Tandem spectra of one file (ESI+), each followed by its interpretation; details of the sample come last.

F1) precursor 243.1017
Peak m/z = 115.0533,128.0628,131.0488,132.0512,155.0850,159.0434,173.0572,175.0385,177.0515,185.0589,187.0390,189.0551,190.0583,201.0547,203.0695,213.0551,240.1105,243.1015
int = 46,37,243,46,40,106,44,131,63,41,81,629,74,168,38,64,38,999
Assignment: Ion formula C15H15O3+; adduct and structure open. Class: Coumarins and derivatives. Confidence 1.00. RT = 589 s.
Peak formulas, by exact mass: 115.0533: C9H7+; 131.0488: C9H7O+; 155.0850: C12H11+ (loss of C3H4O3); 159.0434: C10H7O2+ (loss of C5H8O); 175.0385: C10H7O3+ (loss of C5H8); 185.0589: C12H9O2+ (loss of C3H6O); 187.0390: C11H7O3+ (loss of C4H8); 189.0551: C11H9O3+ (loss of C4H6); 201.0547: C12H9O3+ (loss of C3H6); 203.0695: C12H11O3+ (loss of C3H4); 213.0551: C13H9O3+ (loss of C2H6); 243.1015: precursor

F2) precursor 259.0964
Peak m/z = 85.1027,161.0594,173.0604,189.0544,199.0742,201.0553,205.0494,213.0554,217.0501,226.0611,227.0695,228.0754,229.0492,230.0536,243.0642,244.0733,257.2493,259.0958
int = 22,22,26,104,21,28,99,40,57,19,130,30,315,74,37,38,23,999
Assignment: Ion formula C15H15O4+; adduct and structure open. Class: Coumarins and derivatives. Confidence 1.00. RT = 594 s.
Peak formulas, by exact mass: 161.0594: C10H9O2+ (loss of C5H6O2); 173.0604: C11H9O2+ (loss of C4H6O2); 189.0544: C11H9O3+ (loss of C4H6O); 199.0742: C13H11O2+ (loss of C2H4O2); 201.0553: C12H9O3+ (loss of C3H6O); 205.0494: C11H9O4+ (loss of C4H6); 213.0554: C13H9O3+ (loss of C2H6O); 217.0501: C12H9O4+ (loss of C3H6); 227.0695: C14H11O3+ (loss of CH4O); 229.0492: C13H9O4+ (loss of C2H6); 243.0642: C14H11O4+ (loss of CH4); 244.0733: C14H12O4+•; 259.0958: precursor

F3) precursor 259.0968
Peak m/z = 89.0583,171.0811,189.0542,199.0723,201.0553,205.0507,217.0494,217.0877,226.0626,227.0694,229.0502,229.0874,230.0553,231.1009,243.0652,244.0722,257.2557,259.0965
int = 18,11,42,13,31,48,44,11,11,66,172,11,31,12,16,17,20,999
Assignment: Ion formula C15H15O4+; adduct and structure open. Class: Coumarins and derivatives. Confidence 1.00. RT = 596 s.
Peak formulas, by exact mass: 171.0811: C12H11O+ (loss of C3H4O3); 189.0542: C11H9O3+ (loss of C4H6O); 201.0553: C12H9O3+ (loss of C3H6O); 217.0494: C12H9O4+ (loss of C3H6); 227.0694: C14H11O3+ (loss of CH4O); 229.0502: C13H9O4+ (loss of C2H6); 231.1009: C14H15O3+ (loss of CO); 243.0652: C14H11O4+ (loss of CH4); 259.0965: precursor

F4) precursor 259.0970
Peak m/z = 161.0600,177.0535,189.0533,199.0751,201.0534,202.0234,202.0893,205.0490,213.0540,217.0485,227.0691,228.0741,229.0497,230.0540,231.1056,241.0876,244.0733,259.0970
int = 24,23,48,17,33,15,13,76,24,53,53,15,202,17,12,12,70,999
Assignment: Ion formula C15H15O4+; adduct and structure open. Class: Coumarins and derivatives. Confidence 1.00. RT = 600 s.
Peak formulas, by exact mass: 161.0600: C10H9O2+ (loss of C5H6O2); 177.0535: C10H9O3+ (loss of C5H6O); 199.0751: C13H11O2+ (loss of C2H4O2); 201.0534: C12H9O3+ (loss of C3H6O); 205.0490: C11H9O4+ (loss of C4H6); 213.0540: C13H9O3+ (loss of C2H6O); 217.0485: C12H9O4+ (loss of C3H6); 227.0691: C14H11O3+ (loss of CH4O); 229.0497: C13H9O4+ (loss of C2H6); 244.0733: C14H12O4+•; 259.0970: precursor

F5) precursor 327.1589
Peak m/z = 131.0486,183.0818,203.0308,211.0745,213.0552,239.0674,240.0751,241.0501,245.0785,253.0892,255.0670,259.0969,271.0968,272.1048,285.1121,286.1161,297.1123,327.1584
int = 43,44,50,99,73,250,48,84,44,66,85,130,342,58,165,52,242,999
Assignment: C20H23O4+; most likely C20H22O4 as [M+H]+. No structure assigned. Confidence 0.95. RT = 612 s.
Ranked candidates for C20H22O4 [M+H]+: 0.29 Dentatin, C=CC(C)(C)c1c2c(c(OC)c3ccc(=O)oc13)C=CC(C)(C)O2; 0.17 C=CC(C)(C)c1c(OC)c2c(c3ccc(=O)oc13)OC(C)(C)C=C2; 0.54 not listed
Peak formulas, by exact mass: 131.0486: C9H7O+; 211.0745: C14H11O2+; 213.0552: C13H9O3+; 241.0501: C14H9O4+ (loss of C6H14); 259.0969: C15H15O4+ (loss of C5H8); 271.0968: C16H15O4+ (loss of C4H8); 272.1048: C16H16O4+•; 285.1121: C17H17O4+ (loss of C3H6); 297.1123: C18H17O4+ (loss of C2H6); 327.1584: precursor

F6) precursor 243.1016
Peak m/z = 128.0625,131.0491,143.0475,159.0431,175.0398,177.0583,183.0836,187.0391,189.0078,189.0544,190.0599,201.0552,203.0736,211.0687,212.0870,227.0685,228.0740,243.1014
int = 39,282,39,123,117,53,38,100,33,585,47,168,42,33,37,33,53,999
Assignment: Ion formula C15H15O3+; adduct and structure open. Class: Coumarins and derivatives. Confidence 1.00. RT = 623 s.
Peak formulas, by exact mass: 131.0491: C9H7O+; 159.0431: C10H7O2+ (loss of C5H8O); 187.0391: C11H7O3+ (loss of C4H8); 189.0544: C11H9O3+ (loss of C4H6); 201.0552: C12H9O3+ (loss of C3H6); 243.1014: precursor

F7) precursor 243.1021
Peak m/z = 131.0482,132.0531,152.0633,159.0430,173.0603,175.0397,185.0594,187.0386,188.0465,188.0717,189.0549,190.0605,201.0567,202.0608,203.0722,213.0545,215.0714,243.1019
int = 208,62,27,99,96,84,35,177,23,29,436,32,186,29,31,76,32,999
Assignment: Ion formula C15H15O3+; adduct and structure open. Class: Coumarins and derivatives. Confidence 1.00. RT = 624 s.
Peak formulas, by exact mass: 131.0482: C9H7O+; 159.0430: C10H7O2+ (loss of C5H8O); 173.0603: C11H9O2+ (loss of C4H6O); 175.0397: C10H7O3+ (loss of C5H8); 185.0594: C12H9O2+ (loss of C3H6O); 187.0386: C11H7O3+ (loss of C4H8); 189.0549: C11H9O3+ (loss of C4H6); 213.0545: C13H9O3+ (loss of C2H6); 243.1019: precursor

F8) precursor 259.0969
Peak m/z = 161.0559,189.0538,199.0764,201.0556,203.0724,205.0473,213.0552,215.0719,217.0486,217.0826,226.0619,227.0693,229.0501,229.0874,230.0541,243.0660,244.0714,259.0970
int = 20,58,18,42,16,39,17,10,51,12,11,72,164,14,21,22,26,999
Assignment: C15H15O4+; most likely C15H14O4 as [M+H]+. No structure assigned. Class: Coumarins and derivatives. Confidence 0.90. RT = 631 s.
Ranked candidates for C15H14O4 [M+H]+: 0.24 Xanthoxyletin, COc1c2c(cc3oc(=O)ccc13)OC(C)(C)C=C2; 0.07 5-Methoxyseselin, COc1cc2c(c3oc(=O)ccc13)C=CC(C)(C)O2; 0.69 not listed
Peak formulas, by exact mass: 189.0538: C11H9O3+ (loss of C4H6O); 213.0552: C13H9O3+ (loss of C2H6O); 217.0486: C12H9O4+ (loss of C3H6); 227.0693: C14H11O3+ (loss of CH4O); 229.0501: C13H9O4+ (loss of C2H6); 243.0660: C14H11O4+ (loss of CH4); 244.0714: C14H12O4+•; 259.0970: precursor

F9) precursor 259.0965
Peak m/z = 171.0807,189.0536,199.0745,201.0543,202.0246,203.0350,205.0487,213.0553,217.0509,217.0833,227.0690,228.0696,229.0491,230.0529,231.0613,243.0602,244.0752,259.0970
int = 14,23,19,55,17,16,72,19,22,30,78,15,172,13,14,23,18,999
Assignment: C15H15O4+; most likely C15H14O4 as [M+H]+. No structure assigned. Class: Coumarins and derivatives. Confidence 0.91. RT = 633 s.
Ranked candidates for C15H14O4 [M+H]+: 0.24 Xanthoxyletin, COc1c2c(cc3oc(=O)ccc13)OC(C)(C)C=C2; 0.07 5-Methoxyseselin, COc1cc2c(c3oc(=O)ccc13)C=CC(C)(C)O2; 0.69 not listed
Peak formulas, by exact mass: 171.0807: C12H11O+ (loss of C3H4O3); 189.0536: C11H9O3+ (loss of C4H6O); 199.0745: C13H11O2+ (loss of C2H4O2); 201.0543: C12H9O3+ (loss of C3H6O); 205.0487: C11H9O4+ (loss of C4H6); 213.0553: C13H9O3+ (loss of C2H6O); 227.0690: C14H11O3+ (loss of CH4O); 229.0491: C13H9O4+ (loss of C2H6); 259.0970: precursor

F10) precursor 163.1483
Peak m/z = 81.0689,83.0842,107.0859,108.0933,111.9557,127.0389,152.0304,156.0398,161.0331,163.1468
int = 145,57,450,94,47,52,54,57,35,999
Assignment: Ion formula C12H19+; adduct and structure open. Confidence 0.99. RT = 633 s.
Peak formulas, by exact mass: 81.0689: C6H9+ (loss of C6H10); 107.0859: C8H11+ (loss of C4H8); 163.1468: precursor

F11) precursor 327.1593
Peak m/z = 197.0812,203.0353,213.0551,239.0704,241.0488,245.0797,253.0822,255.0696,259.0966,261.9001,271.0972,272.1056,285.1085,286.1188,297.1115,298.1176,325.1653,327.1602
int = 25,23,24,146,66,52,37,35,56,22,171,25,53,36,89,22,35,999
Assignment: C20H23O4+; most likely C20H22O4 as [M+H]+. No structure assigned. Confidence 0.94. RT = 646 s.
Ranked candidates for C20H22O4 [M+H]+: 0.29 Dentatin, C=CC(C)(C)c1c2c(c(OC)c3ccc(=O)oc13)C=CC(C)(C)O2; 0.17 C=CC(C)(C)c1c(OC)c2c(c3ccc(=O)oc13)OC(C)(C)C=C2; 0.54 not listed
Peak formulas, by exact mass: 197.0812: C10H13O4+; 213.0551: C13H9O3+; 239.0704: C15H11O3+ (loss of C5H12O); 241.0488: C14H9O4+ (loss of C6H14); 245.0797: C14H13O4+ (loss of C6H10); 259.0966: C15H15O4+ (loss of C5H8); 271.0972: C16H15O4+ (loss of C4H8); 286.1188: C17H18O4+•; 297.1115: C18H17O4+ (loss of C2H6); 327.1602: precursor

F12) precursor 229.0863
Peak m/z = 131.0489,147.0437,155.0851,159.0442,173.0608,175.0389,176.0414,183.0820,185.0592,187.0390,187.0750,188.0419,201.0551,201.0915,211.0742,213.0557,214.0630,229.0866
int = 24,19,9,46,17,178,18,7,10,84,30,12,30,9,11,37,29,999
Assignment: Ion formula C14H13O3+; adduct and structure open. Confidence 1.00. RT = 650 s.
Peak formulas, by exact mass: 131.0489: C9H7O+ (loss of C5H6O2); 147.0437: C9H7O2+ (loss of C5H6O); 155.0851: C12H11+ (loss of C2H2O3); 159.0442: C10H7O2+ (loss of C4H6O); 175.0389: C10H7O3+ (loss of C4H6); 185.0592: C12H9O2+ (loss of C2H4O); 187.0390: C11H7O3+ (loss of C3H6); 187.0750: C12H11O2+ (loss of C2H2O); 201.0551: C12H9O3+ (loss of C2H4); 201.0915: C13H13O2+ (loss of CO); 211.0742: C14H11O2+ (loss of H2O); 214.0630: C13H10O3+•; 229.0866: precursor

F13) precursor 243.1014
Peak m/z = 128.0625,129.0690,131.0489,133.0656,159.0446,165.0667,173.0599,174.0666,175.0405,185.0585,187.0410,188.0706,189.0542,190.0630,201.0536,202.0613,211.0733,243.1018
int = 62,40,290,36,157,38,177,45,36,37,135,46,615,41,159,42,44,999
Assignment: Ion formula C15H15O3+; adduct and structure open. Class: Coumarins and derivatives. Confidence 1.00. RT = 654 s.
Peak formulas, by exact mass: 128.0625: C10H8+•; 129.0690: C10H9+; 131.0489: C9H7O+; 133.0656: C9H9O+; 159.0446: C10H7O2+ (loss of C5H8O); 173.0599: C11H9O2+ (loss of C4H6O); 185.0585: C12H9O2+ (loss of C3H6O); 189.0542: C11H9O3+ (loss of C4H6); 201.0536: C12H9O3+ (loss of C3H6); 243.1018: precursor

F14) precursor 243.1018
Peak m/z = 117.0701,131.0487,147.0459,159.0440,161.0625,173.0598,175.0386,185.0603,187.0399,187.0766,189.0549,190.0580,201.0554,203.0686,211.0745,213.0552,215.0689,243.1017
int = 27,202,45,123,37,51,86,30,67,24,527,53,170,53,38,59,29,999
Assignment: Ion formula C15H15O3+; adduct and structure open. Confidence 1.00. RT = 656 s.
Peak formulas, by exact mass: 117.0701: C9H9+; 131.0487: C9H7O+; 159.0440: C10H7O2+ (loss of C5H8O); 173.0598: C11H9O2+ (loss of C4H6O); 175.0386: C10H7O3+ (loss of C5H8); 185.0603: C12H9O2+ (loss of C3H6O); 189.0549: C11H9O3+ (loss of C4H6); 201.0554: C12H9O3+ (loss of C3H6); 211.0745: C14H11O2+ (loss of CH4O); 213.0552: C13H9O3+ (loss of C2H6); 215.0689: C13H11O3+ (loss of C2H4); 243.1017: precursor

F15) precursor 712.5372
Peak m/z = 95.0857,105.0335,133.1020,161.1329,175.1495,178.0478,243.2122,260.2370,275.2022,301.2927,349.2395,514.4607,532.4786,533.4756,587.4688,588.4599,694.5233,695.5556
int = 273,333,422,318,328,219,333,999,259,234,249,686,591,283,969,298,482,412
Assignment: Ion formula C40H74NO9+; adduct and structure open. Confidence 0.91. RT = 657 s.
Peak formulas, by exact mass: 95.0857: C7H11+; 105.0335: C7H5O+; 133.1020: C10H13+; 161.1329: C12H17+; 260.2370: C18H30N+; 349.2395: C24H31NO+•; 514.4607: C34H60NO2+; 533.4756: C31H65O6+; 587.4688: C37H63O5+; 694.5233: C40H72NO8+ (loss of H2O)

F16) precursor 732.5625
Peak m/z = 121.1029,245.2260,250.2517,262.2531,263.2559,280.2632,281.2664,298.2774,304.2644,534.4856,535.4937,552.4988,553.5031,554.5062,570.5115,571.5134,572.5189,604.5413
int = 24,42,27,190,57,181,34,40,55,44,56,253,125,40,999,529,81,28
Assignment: C40H78NO10+; most likely C40H77NO10 as [M+H]+. No structure assigned. Class: Sphingolipids. Confidence 0.94. RT = 658 s.
Peak formulas, by exact mass: 245.2260: C18H29+; 262.2531: C18H32N+; 280.2632: C18H34NO+; 304.2644: C20H34NO+; 534.4856: C34H64NO3+; 552.4988: C34H66NO4+; 570.5115: C34H68NO5+

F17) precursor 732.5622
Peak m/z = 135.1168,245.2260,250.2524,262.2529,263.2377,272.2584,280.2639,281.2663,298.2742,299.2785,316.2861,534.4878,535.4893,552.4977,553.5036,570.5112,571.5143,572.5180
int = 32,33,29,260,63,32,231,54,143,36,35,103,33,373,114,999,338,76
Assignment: C40H78NO10+; most likely C40H77NO10 as [M+H]+. No structure assigned. Class: Sphingolipids. Confidence 0.97. RT = 660 s.
Peak formulas, by exact mass: 262.2529: C18H32N+; 263.2377: C18H31O+; 280.2639: C18H34NO+; 298.2742: C18H36NO2+; 534.4878: C34H64NO3+; 552.4977: C34H66NO4+; 570.5112: C34H68NO5+

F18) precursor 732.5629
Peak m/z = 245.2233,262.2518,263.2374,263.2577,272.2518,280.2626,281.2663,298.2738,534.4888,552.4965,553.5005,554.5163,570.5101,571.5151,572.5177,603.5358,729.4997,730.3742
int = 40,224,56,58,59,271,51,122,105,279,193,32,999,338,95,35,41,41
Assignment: C40H78NO10+; most likely C40H77NO10 as [M+H]+. No structure assigned. Class: Sphingolipids. Confidence 0.95. RT = 661 s.
Peak formulas, by exact mass: 262.2518: C18H32N+; 263.2374: C18H31O+; 280.2626: C18H34NO+; 298.2738: C18H36NO2+; 534.4888: C34H64NO3+; 552.4965: C34H66NO4+; 570.5101: C34H68NO5+

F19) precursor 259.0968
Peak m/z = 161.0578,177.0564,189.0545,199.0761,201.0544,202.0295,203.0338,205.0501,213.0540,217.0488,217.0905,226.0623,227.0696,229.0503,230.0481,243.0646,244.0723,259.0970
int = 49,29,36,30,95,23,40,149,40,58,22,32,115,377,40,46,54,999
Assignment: Ion formula C15H15O4+; adduct and structure open. Class: Coumarins and derivatives. Confidence 1.00. RT = 663 s.
Peak formulas, by exact mass: 189.0545: C11H9O3+ (loss of C4H6O); 199.0761: C13H11O2+ (loss of C2H4O2); 201.0544: C12H9O3+ (loss of C3H6O); 203.0338: C11H7O4+ (loss of C4H8); 205.0501: C11H9O4+ (loss of C4H6); 213.0540: C13H9O3+ (loss of C2H6O); 217.0488: C12H9O4+ (loss of C3H6); 227.0696: C14H11O3+ (loss of CH4O); 229.0503: C13H9O4+ (loss of C2H6); 243.0646: C14H11O4+ (loss of CH4); 244.0723: C14H12O4+•; 259.0970: precursor

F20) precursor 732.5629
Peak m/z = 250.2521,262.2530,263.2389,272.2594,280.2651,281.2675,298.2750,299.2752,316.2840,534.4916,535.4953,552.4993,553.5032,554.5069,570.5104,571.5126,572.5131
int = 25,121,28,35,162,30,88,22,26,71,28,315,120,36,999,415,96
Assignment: C40H78NO10+; most likely C40H77NO10 as [M+H]+. No structure assigned. Class: Sphingolipids. Confidence 0.99. RT = 664 s.
Peak formulas, by exact mass: 262.2530: C18H32N+; 298.2750: C18H36NO2+; 552.4993: C34H66NO4+; 570.5104: C34H68NO5+

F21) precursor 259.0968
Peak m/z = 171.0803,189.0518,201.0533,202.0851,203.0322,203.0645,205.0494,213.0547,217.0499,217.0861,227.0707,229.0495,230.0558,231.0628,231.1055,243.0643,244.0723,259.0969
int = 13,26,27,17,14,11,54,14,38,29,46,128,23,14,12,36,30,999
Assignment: Ion formula C15H15O4+; adduct and structure open. Class: Coumarins and derivatives. Confidence 1.00. RT = 665 s.
Peak formulas, by exact mass: 171.0803: C12H11O+ (loss of C3H4O3); 205.0494: C11H9O4+ (loss of C4H6); 213.0547: C13H9O3+ (loss of C2H6O); 217.0499: C12H9O4+ (loss of C3H6); 217.0861: C13H13O3+ (loss of C2H2O); 227.0707: C14H11O3+ (loss of CH4O); 229.0495: C13H9O4+ (loss of C2H6); 243.0643: C14H11O4+ (loss of CH4); 244.0723: C14H12O4+•; 259.0969: precursor

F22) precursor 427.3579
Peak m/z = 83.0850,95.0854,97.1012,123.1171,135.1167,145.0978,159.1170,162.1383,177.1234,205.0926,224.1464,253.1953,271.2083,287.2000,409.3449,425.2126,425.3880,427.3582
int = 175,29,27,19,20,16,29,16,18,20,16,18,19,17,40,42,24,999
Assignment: Ion formula C29H47O2+; adduct and structure open. Class: Steroids and steroid derivatives. Confidence 0.93. RT = 673 s.
Ranked candidates for C29H46O2 [M+H]+: 0.13 CCC(C)=C(C)CCC(C)C1CCC2C3C(=O)C=C4CC(O)CCC4(C)C3CCC12C; 0.12 7-Oxostigmasterol, CCC(C=CC(C)C1CCC2C3C(=O)C=C4CC(O)CCC4(C)C3CCC12C)C(C)C; 0.08 C=C(C)C(CC)CCC(C)C1CCC2C3C(=O)C=C4CC(O)CCC4(C)C3CCC12C; 0.06 C=C(C)C(CC)CCC(C)C1CCC2C3CC=C4CCCC(=O)C4(C)C3C(O)CC12C; 0.61 not listed
Peak formulas, by exact mass: 83.0850: C6H11+; 95.0854: C7H11+; 97.1012: C7H13+; 123.1171: C9H15+; 135.1167: C10H15+; 159.1170: C12H15+; 253.1953: C19H25+; 287.2000: C19H27O2+; 409.3449: C29H45O+ (loss of H2O); 427.3582: precursor

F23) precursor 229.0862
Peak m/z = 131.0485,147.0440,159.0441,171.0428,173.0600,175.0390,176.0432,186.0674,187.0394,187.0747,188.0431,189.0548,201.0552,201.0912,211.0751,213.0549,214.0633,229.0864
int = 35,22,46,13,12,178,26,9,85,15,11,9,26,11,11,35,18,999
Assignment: Ion formula C14H13O3+; adduct and structure open. Class: Coumarins and derivatives. Confidence 1.00. RT = 686 s.
Peak formulas, by exact mass: 131.0485: C9H7O+ (loss of C5H6O2); 147.0440: C9H7O2+ (loss of C5H6O); 159.0441: C10H7O2+ (loss of C4H6O); 173.0600: C11H9O2+ (loss of C3H4O); 175.0390: C10H7O3+ (loss of C4H6); 187.0394: C11H7O3+ (loss of C3H6); 187.0747: C12H11O2+ (loss of C2H2O); 189.0548: C11H9O3+ (loss of C3H4); 201.0552: C12H9O3+ (loss of C2H4); 201.0912: C13H13O2+ (loss of CO); 211.0751: C14H11O2+ (loss of H2O); 213.0549: C13H9O3+ (loss of CH4); 229.0864: precursor

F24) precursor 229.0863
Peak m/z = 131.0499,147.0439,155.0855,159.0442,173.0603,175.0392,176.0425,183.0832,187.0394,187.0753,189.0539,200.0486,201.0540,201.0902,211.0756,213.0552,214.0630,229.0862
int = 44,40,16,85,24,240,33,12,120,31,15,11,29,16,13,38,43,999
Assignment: Ion formula C14H13O3+; adduct and structure open. Confidence 1.00. RT = 687 s.
Peak formulas, by exact mass: 131.0499: C9H7O+ (loss of C5H6O2); 147.0439: C9H7O2+ (loss of C5H6O); 155.0855: C12H11+ (loss of C2H2O3); 159.0442: C10H7O2+ (loss of C4H6O); 173.0603: C11H9O2+ (loss of C3H4O); 175.0392: C10H7O3+ (loss of C4H6); 187.0394: C11H7O3+ (loss of C3H6); 187.0753: C12H11O2+ (loss of C2H2O); 189.0539: C11H9O3+ (loss of C3H4); 201.0540: C12H9O3+ (loss of C2H4); 201.0902: C13H13O2+ (loss of CO); 211.0756: C14H11O2+ (loss of H2O); 213.0552: C13H9O3+ (loss of CH4); 214.0630: C13H10O3+•; 229.0862: precursor

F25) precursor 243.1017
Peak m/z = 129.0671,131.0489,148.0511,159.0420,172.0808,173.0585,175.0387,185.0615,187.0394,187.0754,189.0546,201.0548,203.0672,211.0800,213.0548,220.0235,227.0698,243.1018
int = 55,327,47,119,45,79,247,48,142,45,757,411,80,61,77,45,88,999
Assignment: Ion formula C15H15O3+; adduct and structure open. Class: Coumarins and derivatives. Confidence 1.00. RT = 690 s.
Peak formulas, by exact mass: 131.0489: C9H7O+; 173.0585: C11H9O2+ (loss of C4H6O); 175.0387: C10H7O3+ (loss of C5H8); 187.0394: C11H7O3+ (loss of C4H8); 187.0754: C12H11O2+ (loss of C3H4O); 189.0546: C11H9O3+ (loss of C4H6); 201.0548: C12H9O3+ (loss of C3H6); 213.0548: C13H9O3+ (loss of C2H6); 227.0698: C14H11O3+ (loss of CH4); 243.1018: precursor

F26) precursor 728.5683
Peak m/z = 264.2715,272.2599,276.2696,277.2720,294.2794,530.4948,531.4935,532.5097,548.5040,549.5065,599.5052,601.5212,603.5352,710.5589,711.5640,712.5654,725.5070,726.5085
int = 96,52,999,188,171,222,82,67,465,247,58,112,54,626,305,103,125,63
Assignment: [M+H]+ of HexCer 35:2;O3, C41H77NO9. Confidence 0.95. RT = 705 s.
Peak formulas, by exact mass: 276.2696: C19H34N+; 294.2794: C19H36NO+; 530.4948: C35H64NO2+; 531.4935: C39H63+; 532.5097: C35H66NO2+; 548.5040: C35H66NO3+; 599.5052: C39H67O4+; 601.5212: C39H69O4+; 603.5352: C39H71O4+; 710.5589: C41H76NO8+ (loss of H2O)

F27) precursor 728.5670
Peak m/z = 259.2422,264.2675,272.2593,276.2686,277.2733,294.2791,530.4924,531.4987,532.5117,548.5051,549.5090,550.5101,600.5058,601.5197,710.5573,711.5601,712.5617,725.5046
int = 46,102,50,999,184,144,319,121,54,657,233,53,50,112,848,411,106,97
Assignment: [M+H]+ of HexCer 35:2;O3, C41H77NO9. Confidence 0.96. RT = 709 s.
Peak formulas, by exact mass: 259.2422: C19H31+; 264.2675: C18H34N+; 272.2593: C16H34NO2+; 276.2686: C19H34N+; 294.2791: C19H36NO+; 530.4924: C35H64NO2+; 548.5051: C35H66NO3+; 601.5197: C39H69O4+; 710.5573: C41H76NO8+ (loss of H2O)

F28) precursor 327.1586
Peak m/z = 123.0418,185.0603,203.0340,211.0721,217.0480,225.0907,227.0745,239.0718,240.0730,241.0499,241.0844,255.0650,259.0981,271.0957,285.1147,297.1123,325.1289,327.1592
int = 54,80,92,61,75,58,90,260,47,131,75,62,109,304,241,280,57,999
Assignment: C20H23O4+; most likely C20H22O4 as [M+H]+. No structure assigned. Confidence 0.96. RT = 714 s.
Ranked candidates for C20H22O4 [M+H]+: 0.29 Dentatin, C=CC(C)(C)c1c2c(c(OC)c3ccc(=O)oc13)C=CC(C)(C)O2; 0.17 C=CC(C)(C)c1c(OC)c2c(c3ccc(=O)oc13)OC(C)(C)C=C2; 0.54 not listed
Peak formulas, by exact mass: 185.0603: C12H9O2+; 203.0340: C11H7O4+; 225.0907: C15H13O2+; 241.0499: C14H9O4+ (loss of C6H14); 241.0844: C15H13O3+ (loss of C5H10O); 255.0650: C15H11O4+ (loss of C5H12); 271.0957: C16H15O4+ (loss of C4H8); 297.1123: C18H17O4+ (loss of C2H6); 327.1592: precursor

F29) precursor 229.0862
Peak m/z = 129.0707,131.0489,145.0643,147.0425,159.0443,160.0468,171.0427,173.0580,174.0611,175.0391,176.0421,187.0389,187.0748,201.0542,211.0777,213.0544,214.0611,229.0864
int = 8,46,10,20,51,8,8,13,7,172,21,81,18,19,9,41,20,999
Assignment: Ion formula C14H13O3+; adduct and structure open. Confidence 1.00. RT = 718 s.
Peak formulas, by exact mass: 129.0707: C10H9+; 131.0489: C9H7O+ (loss of C5H6O2); 145.0643: C10H9O+ (loss of C4H4O2); 159.0443: C10H7O2+ (loss of C4H6O); 175.0391: C10H7O3+ (loss of C4H6); 187.0389: C11H7O3+ (loss of C3H6); 187.0748: C12H11O2+ (loss of C2H2O); 201.0542: C12H9O3+ (loss of C2H4); 213.0544: C13H9O3+ (loss of CH4); 214.0611: C13H10O3+•; 229.0864: precursor

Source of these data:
Source: Citrus sinensis
MS platform: maXis 4G
Preparation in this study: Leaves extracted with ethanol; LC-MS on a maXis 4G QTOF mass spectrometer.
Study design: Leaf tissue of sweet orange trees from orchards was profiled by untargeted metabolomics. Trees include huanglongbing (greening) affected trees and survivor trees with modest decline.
Material: leaf
Extract: ethanol
Method: maXis 4G LC-MS
Data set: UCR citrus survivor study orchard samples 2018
